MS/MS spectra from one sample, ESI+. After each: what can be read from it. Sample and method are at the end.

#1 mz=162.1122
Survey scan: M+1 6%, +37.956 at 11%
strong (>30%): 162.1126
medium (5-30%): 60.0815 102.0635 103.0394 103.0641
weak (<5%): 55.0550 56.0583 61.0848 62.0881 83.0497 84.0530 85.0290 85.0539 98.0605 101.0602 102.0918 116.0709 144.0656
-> The ion is C7H16NO3+. (p = 1.00). Eluted at 12.7 min. Collision energy 30.
Assigned peaks: 162.1126 C7H16NO3+ precursor; 116.0709 C5H10NO2+ (C2H6O lost); 103.0394 C4H7O3+ (C3H9N lost); 102.0918 C5H12NO+ (C2H4O2 lost); 101.0602 C5H9O2+ (C2H7NO lost); 98.0605 C5H8NO+ (C2H8O2 lost); 85.0290 C4H5O2+ (C3H11NO lost); 83.0497 C5H7O+ (C2H9NO2 lost); 60.0815 C3H10N+; 55.0550 C4H7+

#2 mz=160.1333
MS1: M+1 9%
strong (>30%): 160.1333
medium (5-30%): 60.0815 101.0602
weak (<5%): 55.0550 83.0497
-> The ion is C8H18NO2+. (p = 1.00). Eluted at 12.8 min. Collision energy 30.
Assigned peaks: 160.1333 C8H18NO2+ precursor; 101.0602 C5H9O2+ (C3H9N lost); 83.0497 C5H7O+ (C3H11NO lost); 60.0815 C3H10N+; 55.0550 C4H7+

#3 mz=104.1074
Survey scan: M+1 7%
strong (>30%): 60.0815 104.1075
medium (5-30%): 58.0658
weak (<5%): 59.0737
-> Choline, C[N+](C)(C)CCO; C5H14NO, [M]+. No standard was run. (p = 0.93). Eluted at 12.8 min. Collision energy 30.
Assigned peaks: 104.1075 C5H14NO+ precursor; 60.0815 C3H10N+ protonated trimethylamine; 58.0658 C3H8N+ dimethyliminium
Structure candidates for C5H14NO [M]+, most likely first: Choline, C[N+](C)(C)CCO (0.93); not listed (0.07)

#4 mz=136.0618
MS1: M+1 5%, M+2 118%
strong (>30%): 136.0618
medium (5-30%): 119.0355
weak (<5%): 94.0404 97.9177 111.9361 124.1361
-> The ion is C5H6N5+. Class: Imidazopyrimidines. (p = 1.00). Eluted at 12.8 min. Collision energy 30.
Assigned peaks: 136.0618 C5H6N5+ precursor; 119.0355 C5H3N4+ (NH3 lost); 94.0404 C4H4N3+ (CH2N2 lost)

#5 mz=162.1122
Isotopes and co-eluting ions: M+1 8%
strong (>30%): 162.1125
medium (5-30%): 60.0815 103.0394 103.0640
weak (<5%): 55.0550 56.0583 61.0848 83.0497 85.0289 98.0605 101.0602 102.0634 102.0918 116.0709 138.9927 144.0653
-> The ion is C7H16NO3+. (p = 1.00). Eluted at 12.8 min. Collision energy 30.
Assigned peaks: 162.1125 C7H16NO3+ precursor; 116.0709 C5H10NO2+ (C2H6O lost); 103.0394 C4H7O3+ (C3H9N lost); 102.0918 C5H12NO+ (C2H4O2 lost); 101.0602 C5H9O2+ (C2H7NO lost); 98.0605 C5H8NO+ (C2H8O2 lost); 85.0289 C4H5O2+ (C3H11NO lost); 60.0815 C3H10N+; 55.0550 C4H7+

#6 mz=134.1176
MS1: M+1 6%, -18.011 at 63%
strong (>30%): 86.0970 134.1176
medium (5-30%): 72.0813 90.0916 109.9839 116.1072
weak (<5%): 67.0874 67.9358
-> Likely formula C6H15NO2 ([M+H]+, ion C6H16NO2+). (p = 0.71). Eluted at 12.8 min. Collision energy 30.
Assigned peaks: 134.1176 C6H16NO2+ precursor; 116.1072 C6H14NO+ (H2O lost); 90.0916 C4H12NO+ (C2H4O lost); 86.0970 C5H12N+ (CH4O2 lost); 72.0813 C4H10N+ (C2H6O2 lost)

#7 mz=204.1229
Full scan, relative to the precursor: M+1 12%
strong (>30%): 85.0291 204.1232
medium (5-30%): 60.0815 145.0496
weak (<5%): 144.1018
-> The ion is C9H18NO4+. Class: Carboxylic acids and derivatives. (p = 1.00). Eluted at 12.8 min. Collision energy 30.
Assigned peaks: 204.1232 C9H18NO4+ precursor; 145.0496 C6H9O4+ (C3H9N lost); 85.0291 C4H5O2+; 60.0815 C3H10N+

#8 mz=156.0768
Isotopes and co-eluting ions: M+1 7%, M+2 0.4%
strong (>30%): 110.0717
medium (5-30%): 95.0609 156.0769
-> histidine, NC(Cc1c[nH]cn1)C(=O)O; C6H9N3O2, [M+H]+. No standard was run. Class: Carboxylic acids and derivatives. (p = 0.91). Eluted at 12.8 min. Collision energy 30.
Assigned peaks: 156.0769 C6H10N3O2+ precursor; 110.0717 C5H8N3+ histidine immonium; 95.0609 C5H7N2+ (CH3NO2 lost)
Structure candidates for C6H9N3O2 [M+H]+, most likely first: histidine, NC(Cc1c[nH]cn1)C(=O)O (0.91); not listed (0.09)

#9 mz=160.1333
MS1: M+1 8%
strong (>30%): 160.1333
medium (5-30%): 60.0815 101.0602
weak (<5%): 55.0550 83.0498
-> The ion is C8H18NO2+. (p = 1.00). Eluted at 12.8 min. Collision energy 30.
Assigned peaks: 160.1333 C8H18NO2+ precursor; 101.0602 C5H9O2+ (C3H9N lost); 83.0498 C5H7O+ (C3H11NO lost); 60.0815 C3H10N+; 55.0550 C4H7+

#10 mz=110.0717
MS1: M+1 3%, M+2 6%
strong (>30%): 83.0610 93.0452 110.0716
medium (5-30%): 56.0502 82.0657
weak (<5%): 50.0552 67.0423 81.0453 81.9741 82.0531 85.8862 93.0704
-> The ion is C5H8N3+. May be an in-source fragment. (p = 1.00). Eluted at 12.8 min. Collision energy 30.
Assigned peaks: 110.0716 C5H8N3+ precursor; 93.0452 C5H5N2+ (NH3 lost); 83.0610 C4H7N2+ (HCN lost); 81.0453 C4H5N2+ (CH3N lost); 56.0502 C3H6N+ (C2H2N2 lost)

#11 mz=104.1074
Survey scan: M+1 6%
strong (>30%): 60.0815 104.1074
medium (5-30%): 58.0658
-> Choline, C[N+](C)(C)CCO; C5H14NO, [M]+. No standard was run. Class: Organonitrogen compounds. (p = 0.93). Eluted at 12.8 min. Collision energy 30.
Assigned peaks: 104.1074 C5H14NO+ precursor; 60.0815 C3H10N+ protonated trimethylamine; 58.0658 C3H8N+ dimethyliminium
Structure candidates for C5H14NO [M]+, most likely first: Choline, C[N+](C)(C)CCO (0.93); not listed (0.07)

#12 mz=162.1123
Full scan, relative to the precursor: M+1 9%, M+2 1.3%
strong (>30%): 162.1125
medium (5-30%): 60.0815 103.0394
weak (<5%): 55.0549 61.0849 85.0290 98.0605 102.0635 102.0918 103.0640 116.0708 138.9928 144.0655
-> The ion is C7H16NO3+. (p = 1.00). Eluted at 12.8 min. Collision energy 30.
Assigned peaks: 162.1125 C7H16NO3+ precursor; 116.0708 C5H10NO2+ (C2H6O lost); 103.0394 C4H7O3+ (C3H9N lost); 102.0918 C5H12NO+ (C2H4O2 lost); 98.0605 C5H8NO+ (C2H8O2 lost); 85.0290 C4H5O2+ (C3H11NO lost); 60.0815 C3H10N+; 55.0549 C4H7+

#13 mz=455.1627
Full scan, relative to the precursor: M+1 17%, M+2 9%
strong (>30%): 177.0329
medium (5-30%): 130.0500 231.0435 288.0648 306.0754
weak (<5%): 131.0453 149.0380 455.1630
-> Unassigned. Eluted at 12.9 min. Collision energy 30.

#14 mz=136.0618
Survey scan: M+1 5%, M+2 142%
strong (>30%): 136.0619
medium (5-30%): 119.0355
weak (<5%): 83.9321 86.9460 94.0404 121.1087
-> The ion is C5H6N5+. (p = 1.00). Eluted at 12.9 min. Collision energy 30.
Assigned peaks: 136.0619 C5H6N5+ precursor; 119.0355 C5H3N4+ (NH3 lost); 94.0404 C4H4N3+ (CH2N2 lost)

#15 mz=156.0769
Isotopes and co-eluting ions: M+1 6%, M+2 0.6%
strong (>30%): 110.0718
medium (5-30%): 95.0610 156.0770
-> histidine, NC(Cc1c[nH]cn1)C(=O)O; C6H9N3O2, [M+H]+. No standard was run. Class: Carboxylic acids and derivatives. (p = 0.91). Eluted at 12.9 min. Collision energy 30.
Assigned peaks: 156.0770 C6H10N3O2+ precursor; 110.0718 C5H8N3+ histidine immonium; 95.0610 C5H7N2+ (CH3NO2 lost)
Structure candidates for C6H9N3O2 [M+H]+, most likely first: histidine, NC(Cc1c[nH]cn1)C(=O)O (0.91); not listed (0.09)

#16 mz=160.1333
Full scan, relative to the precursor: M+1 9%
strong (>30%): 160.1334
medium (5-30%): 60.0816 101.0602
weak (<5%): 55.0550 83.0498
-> The ion is C8H18NO2+. (p = 1.00). Eluted at 12.9 min. Collision energy 30.
Assigned peaks: 160.1334 C8H18NO2+ precursor; 101.0602 C5H9O2+ (C3H9N lost); 83.0498 C5H7O+ (C3H11NO lost); 60.0816 C3H10N+; 55.0550 C4H7+

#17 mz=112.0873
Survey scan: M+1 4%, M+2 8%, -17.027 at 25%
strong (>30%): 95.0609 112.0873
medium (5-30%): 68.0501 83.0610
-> Histamine, NCCc1c[nH]cn1; C5H9N3, [M+H]+. No standard was run. Class: Organonitrogen compounds. (p = 0.97). Eluted at 12.9 min. Collision energy 30.
Assigned peaks: 112.0873 C5H10N3+ precursor; 95.0609 C5H7N2+ (NH3 lost); 83.0610 C4H7N2+ (CH3N lost); 68.0501 C4H6N+ (CH4N2 lost)
Structure candidates for C5H9N3 [M+H]+, most likely first: Histamine, NCCc1c[nH]cn1 (0.97); not listed (0.03)

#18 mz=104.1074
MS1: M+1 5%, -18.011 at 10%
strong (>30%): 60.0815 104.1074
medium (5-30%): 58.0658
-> Choline, C[N+](C)(C)CCO; C5H14NO, [M]+. No standard was run. Class: Organonitrogen compounds. (p = 0.93). Eluted at 12.9 min. Collision energy 30.
Assigned peaks: 104.1074 C5H14NO+ precursor; 60.0815 C3H10N+ protonated trimethylamine; 58.0658 C3H8N+ dimethyliminium
Structure candidates for C5H14NO [M]+, most likely first: Choline, C[N+](C)(C)CCO (0.93); not listed (0.07)

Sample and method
Organism or sample type: Mus musculus
MS platform: Thermo Q Exactive HF-X Orbitrap
Run details: extract: acetonitrile/methanol/water 4/4/2; method: HILIC positive mode; material: Liver; genotype: hepatic Pptc7 knockout; treatment: fasting 18 h
Dataset: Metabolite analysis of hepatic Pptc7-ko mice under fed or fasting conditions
